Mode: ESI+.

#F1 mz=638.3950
87.0435(9.0) = C4H7O2+, 89.0592(71.3) = C4H9O2+, 101.0591(9.8) = C5H9O2+, 107.0696(5.3) = C4H11O3+, 131.0699(4.0) = C6H11O3+, 133.0853(100.0) = C6H13O3+, 145.0855(11.0) = C7H13O3+, 177.1115(26.2) = C8H17O4+
Call: Ion C27H60NO15+, likely [M+NH4]+ of C27H56O15; structure open. Class: Glycerolipids. It comes off at 3.9 min.
Possible structures for C27H56O15 [M+NH4]+ (probability): OCCOCCOCCOCCOCCOCCOCCOCCOCCOCCOCCOCOCCOCCO (11%); OCCOCCOCCOCCOCCOCCOCC(O)COCCOCCOCCOCCOCCOCCO (in silico) (10%); something else (79%)

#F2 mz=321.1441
261.1250(2.0), 271.1068(8.5) = C15H15N2O3+ loss of CH6O2, 275.0965(1.7), 275.1378(2.4) = C15H19N2O3+ loss of CH2O2, 277.1541(5.8) = C15H21N2O3+ loss of CO2, 289.1173(7.6) = C15H17N2O4+ loss of CH4O, 303.0970(3.8), 303.1326(22.2) = C16H19N2O4+ loss of H2O, 304.1172(1.6) = C16H18NO5+ loss of NH3, 321.1443(100.0) = C16H21N2O5+ (precursor)
Call: Composition C16H21N2O5+; not identified further. It comes off at 2.9 min.

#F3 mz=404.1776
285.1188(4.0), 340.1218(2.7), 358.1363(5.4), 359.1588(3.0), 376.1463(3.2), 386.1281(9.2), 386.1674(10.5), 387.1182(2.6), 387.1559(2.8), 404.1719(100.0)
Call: Unknown. It comes off at 2.6 min.

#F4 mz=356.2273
89.0592(21.6) = C4H9O2+, 117.0540(100.0) = C5H9O3+, 133.0853(28.4) = C6H13O3+, 161.0803(13.7) = C7H13O4+ loss of C8H21NO4, 306.0968(13.4), 311.1701(19.1), 324.1070(11.2), 338.1246(21.1), 338.1577(15.6), 356.2227(52.2) = C15H34NO8+ (precursor)
Call: Ion C15H34NO8+, likely [M+NH4]+ of C15H30O8; structure open. It comes off at 3.4 min.
Possible structures for C15H30O8 [M+NH4]+ (probability): CCOCCOCCOCCOCCOCCOCC(=O)OC (10%); CCOC(=O)CCOCCOCCOCCOCCOCCO (3%); something else (87%)

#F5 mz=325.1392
262.1053(6.5) = C14H16NO4+ loss of CH5NO2, 265.1176(8.7) = C13H17N2O4+ loss of C2H4O2, 279.1333(13.2) = C14H19N2O4+ loss of CH2O2, 280.1175(7.6) = C14H18NO5+ loss of CH3NO, 293.1130(9.9), 307.0931(6.5), 307.1280(33.0) = C15H19N2O5+ loss of H2O, 307.1649(6.4), 308.1115(10.2) = C15H18NO6+ loss of NH3, 325.1391(100.0) = C15H21N2O6+ (precursor)
Call: Ion C15H21N2O6+, likely [M+H]+ of C15H20N2O6; structure open. It comes off at 2.6 min.

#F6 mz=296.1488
149.0957(5.0) = C10H13O+ loss of C5H9NO4, 165.0906(10.1) = C10H13O2+ loss of C5H9NO3, 191.1062(7.2) = C12H15O2+ loss of C3H7NO3, 192.1014(4.2) = C11H14NO2+ loss of C4H8O3, 208.1327(4.5) = C12H18NO2+ loss of C3H4O3, 223.1325(3.9) = C13H19O3+ loss of C2H3NO2, 238.1068(9.4) = C12H16NO4+ loss of C3H6O, 250.1431(24.5) = C14H20NO3+ loss of CH2O2, 278.1003(3.5), 296.1488(100.0) = C15H22NO5+ (precursor)
Call: Ion C15H22NO5+, likely [M+H]+ of C15H21NO5; structure open. It comes off at 2.8 min.

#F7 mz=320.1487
168.1012(1.6) = C9H14NO2+ loss of C8H8O3, 230.1531(19.2) = C15H20NO+ loss of C2H2O4, 248.1279(1.2) = C14H18NO3+ loss of C3H4O2, 258.1479(13.1) = C16H20NO2+ loss of CH2O3, 274.1043(1.4), 276.1584(10.4) = C16H22NO3+ loss of CO2, 292.1179(0.9), 302.1124(6.0), 302.1411(1.8), 320.1487(100.0) = C17H22NO5+ (precursor)
Call: Composition C17H22NO5+; not identified further. It comes off at 2.5 min.

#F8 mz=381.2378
105.0693(4.8) = C8H9+, 109.1006(1.4) = C8H13+, 118.0491(1.0) = C4H8NO3+, 119.0849(3.7) = C9H11+, 201.1628(3.5) = C15H21+ loss of C5H12N2O5, 211.1467(1.0), 229.1578(5.7) = C16H21O+ loss of C4H12N2O4, 246.1842(15.7) = C16H24NO+ loss of C4H9NO4, 363.2268(1.1) = C20H31N2O4+ loss of H2O, 381.2380(100.0) = C20H33N2O5+ (precursor)
Call: C20H33N2O5+ fits the precursor and fragments; [M+H]+ of C20H32N2O5. Structure not assigned. It comes off at 3.2 min.

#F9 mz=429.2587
166.0855(13.4) = C9H12NO2+, 184.0957(5.4) = C9H14NO3+, 192.1372(5.5) = C12H18NO+, 202.1065(6.2) = C9H16NO4+, 357.2156(6.2) = C21H29N2O3+ loss of H8O4, 375.2260(24.4) = C21H31N2O4+ loss of 3 H2O, 382.2207(5.3) = C20H32NO6+ loss of CH5NO, 393.2366(73.2) = C21H33N2O5+ loss of 2 H2O, 411.2470(100.0) = C21H35N2O6+ loss of H2O, 429.2595(13.8) = C21H37N2O7+ (precursor)
Call: Ion C21H37N2O7+, likely [M+H]+ of C21H36N2O7; structure open. It comes off at 3.6 min.

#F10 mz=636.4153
87.0436(14.0) = C4H7O2+, 89.0592(98.3) = C4H9O2+, 107.0696(6.9) = C4H11O3+, 131.0699(6.0) = C6H11O3+, 133.0854(100.0) = C6H13O3+, 177.1114(22.7) = C8H17O4+
Call: Ion C28H62NO14+, likely [M+NH4]+ of C28H58O14; structure open. Class: Organooxygen compounds. It comes off at 4.2 min.
Possible structures for C28H58O14 [M+NH4]+ (probability): CCOCCOCCOCCOCCOCCOCCOCCOCCOCCOCCOCCOCCOCCO (19%); OCCOCCOCCOCCOCCOCCOCCCCOCCOCCOCCOCCOCCOCCO (in silico) (13%); something else (68%)

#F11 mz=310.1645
88.0388(6.9) = C3H6NO2+, 149.0953(2.2) = C10H13O+ loss of C6H11NO4, 165.0904(3.6) = C10H13O2+ loss of C6H11NO3, 191.1059(2.6) = C12H15O2+ loss of C4H9NO3, 192.1011(3.6) = C11H14NO2+ loss of C5H10O3, 250.1430(12.5) = C14H20NO3+ loss of C2H4O2, 252.1222(6.7) = C13H18NO4+ loss of C3H6O, 264.1220(2.0) = C14H18NO4+ loss of C2H6O, 292.1178(6.1), 310.1650(100.0) = C16H24NO5+ (precursor)
Call: Composition C16H24NO5+; not identified further. It comes off at 2.8 min.

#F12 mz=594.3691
87.0435(7.6) = C4H7O2+, 89.0592(68.5) = C4H9O2+, 101.0590(10.5) = C5H9O2+, 133.0854(100.0) = C6H13O3+, 145.0854(14.2) = C7H13O3+, 162.0913(4.4) = C10H12NO+, 177.1115(25.6) = C8H17O4+, 586.3498(4.2)
Call: Ion C25H56NO14+, likely [M+NH4]+ of C25H52O14; structure open. Class: Glycerolipids. It comes off at 3.8 min.
Possible structures for C25H52O14 [M+NH4]+ (probability): OCCOCCOCCOCCOCCOCCOCC(O)COCCOCCOCCOCCOCCO (in silico) (7%); OCCOCCOCCOCCOCCOCCOCCOCCOCCOCCOCCOCC(O)CO (in silico) (5%); COC(O)COCCOCCOCCOCCOCCOCCOCCOCCOCCOCCOCCO (4%); OCCOCCOCCOCCOCCOCCOCCOCC(O)COCCOCCOCCOCCO (in silico) (3%); something else (81%)

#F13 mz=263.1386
158.0959(6.2) = C11H12N+ loss of C3H7NO3, 201.1022(1.2) = C12H13N2O+ loss of C2H6O2, 213.1015(5.5) = C13H13N2O+ loss of CH6O2, 216.1012(8.1) = C13H14NO2+ loss of CH5NO, 217.0999(1.4), 231.1121(12.2) = C13H15N2O2+ loss of CH4O, 235.1110(1.1), 245.0953(2.7), 245.1279(21.1) = C14H17N2O2+ loss of H2O, 263.1384(100.0) = C14H19N2O3+ (precursor)
Call: Composition C14H19N2O3+; not identified further. It comes off at 2.5 min.

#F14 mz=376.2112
206.1169(1.8) = C12H16NO2+ loss of C9H14O3, 234.1480(1.1) = C14H20NO2+ loss of C7H10O3, 332.2205(1.2) = C20H30NO3+ loss of CO2, 358.1998(2.6) = C21H28NO4+ loss of H2O, 359.2010(0.7), 376.2091(100.0) = C21H30NO5+ (precursor)
Call: Ion C21H30NO5+, likely [M+H]+ of C21H29NO5; structure open. It comes off at 4.3 min.
Possible structures for C21H29NO5 [M+H]+ (probability): CCC1C2C(CCCN3C(C4CCC(=O)O4)CCC23)OC12C=C(C)C(=O)O2 (46%); something else (54%)

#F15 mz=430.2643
87.0436(25.7) = C4H7O2+, 89.0592(59.2) = C4H9O2+, 103.0384(100.0) = C4H7O3+, 131.0697(22.4) = C6H11O3+, 133.0854(81.4) = C6H13O3+, 147.0647(20.4) = C6H11O4+, 163.0960(8.7) = C7H15O4+, 175.0962(13.0) = C8H15O4+, 177.1115(27.3) = C8H17O4+, 385.2076(8.6)
Call: Ion C18H40NO10+, likely [M+NH4]+ of C18H36O10; structure open. It comes off at 3.3 min.
Possible structures for C18H36O10 [M+NH4]+ (probability): CCOC(=O)COCCOCCOCCOCCOCCOCCOCCO (35%); COC(=O)CCOCCOCCOCCOCCOCCOCCOCCO (13%); something else (52%)

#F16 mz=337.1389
275.1386(2.0) = C15H19N2O3+ loss of CH2O3, 277.1167(1.9) = C14H17N2O4+ loss of C2H4O2, 291.1326(2.9) = C15H19N2O4+ loss of CH2O2, 293.1486(2.1) = C15H21N2O4+ loss of CO2, 305.1120(6.3) = C15H17N2O5+ loss of CH4O, 319.0911(2.6), 319.1278(13.9) = C16H19N2O5+ loss of H2O, 319.1640(2.4), 320.1100(2.0), 337.1384(100.0) = C16H21N2O6+ (precursor)
Call: Ion formula probably C16H21N2O6+. It comes off at 2.5 min.

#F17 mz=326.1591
207.1371(14.4) = C13H19O2+ loss of C3H5NO4, 248.1273(13.4) = C14H18NO3+ loss of C2H6O3, 262.1428(26.6) = C15H20NO3+ loss of CH2O2 + H2O, 266.1007(13.2) = C13H16NO5+ loss of C3H8O, 280.1179(14.6), 280.1534(100.0) = C15H22NO4+ loss of CH2O2, 294.0951(13.1), 308.1140(31.7), 308.1484(28.3) = C16H22NO5+ loss of H2O, 326.1600(88.4) = C16H24NO6+ (precursor)
Call: Ion C16H24NO6+, likely [M+H]+ of C16H23NO6; structure open. Class: Carboxylic acids and derivatives. It comes off at 3.6 min.
Possible structures for C16H23NO6 [M+H]+ (probability): COC(=O)CC1C(C(C)=CC=CC(C)C(=O)O)CNC1C(=O)O (in silico) (9%); CC(=CC=CC(C)(C)C(=O)O)C1CNC(C(=O)O)C1CC(=O)O (6%); COC(=O)C(C)C=CC=C(C)C1CNC(C(=O)O)C1CC(=O)O (in silico) (3%); something else (82%)

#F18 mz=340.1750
88.0388(30.8) = C3H6NO2+, 202.1221(10.7) = C13H16NO+ loss of C4H10O5, 203.1062(10.5) = C13H15O2+ loss of C4H11NO4, 230.1169(11.1) = C14H16NO2+ loss of C3H10O4, 248.1275(13.9) = C14H18NO3+ loss of C3H8O3, 262.1429(17.2) = C15H20NO3+ loss of C2H6O3, 280.1535(88.6) = C15H22NO4+ loss of C2H4O2, 281.1567(12.0), 322.1635(10.1) = C17H24NO5+ loss of H2O, 340.1745(100.0) = C17H26NO6+ (precursor)
Call: Ion C17H26NO6+, likely [M+H]+ of C17H25NO6; structure open. Class: Carboxylic acids and derivatives. It comes off at 3.9 min.

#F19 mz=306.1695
96.0802(2.6) = C6H10N+, 228.1370(1.2) = C15H18NO+ loss of C2H6O3, 256.1319(3.7) = C16H18NO2+ loss of CH6O2, 260.1632(1.9) = C16H22NO2+ loss of CH2O2, 274.1044(1.1), 274.1428(11.9) = C16H20NO3+ loss of CH4O, 288.0819(1.0), 288.1228(2.5), 288.1573(13.5) = C17H22NO3+ loss of H2O, 306.1679(100.0) = C17H24NO4+ (precursor)
Call: Ion C17H24NO4+, likely [M+H]+ of C17H23NO4; structure open. It comes off at 3.2 min.
Possible structures for C17H23NO4 [M+H]+ (probability): COC1CC=C2CCN3CCCC4(O)COC(=O)C=C4C23C1 (21%); COC1CC=C2CCN3CCCC4(CO)OC(=O)C=C4C23C1 (6%); CCC1=CC2CC3(OC(=O)C=C13)C1CCC(C(OC)OC)N21 (4%); COC(=O)CCC1CC2=CC(=O)OC23CC1N1CCCCC13 (in silico) (3%); something else (66%)

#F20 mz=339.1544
226.0814(3.5), 277.1549(2.7), 293.1119(4.6) = C14H17N2O5+ loss of C2H6O, 303.0953(2.8), 303.1316(4.4) = C16H19N2O4+ loss of 2 H2O, 307.1266(5.7) = C15H19N2O5+ loss of CH4O, 321.1059(12.0), 321.1423(20.1) = C16H21N2O5+ loss of H2O, 322.1269(3.7) = C16H20NO6+ loss of NH3, 339.1550(100.0) = C16H23N2O6+ (precursor)
Call: Composition C16H23N2O6+; not identified further. Another ion of the same compound would help confirm this. It comes off at 2.4 min.

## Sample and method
Source given for the study: environmental samples
Instrument: LTQ Orbitrap Elite
Study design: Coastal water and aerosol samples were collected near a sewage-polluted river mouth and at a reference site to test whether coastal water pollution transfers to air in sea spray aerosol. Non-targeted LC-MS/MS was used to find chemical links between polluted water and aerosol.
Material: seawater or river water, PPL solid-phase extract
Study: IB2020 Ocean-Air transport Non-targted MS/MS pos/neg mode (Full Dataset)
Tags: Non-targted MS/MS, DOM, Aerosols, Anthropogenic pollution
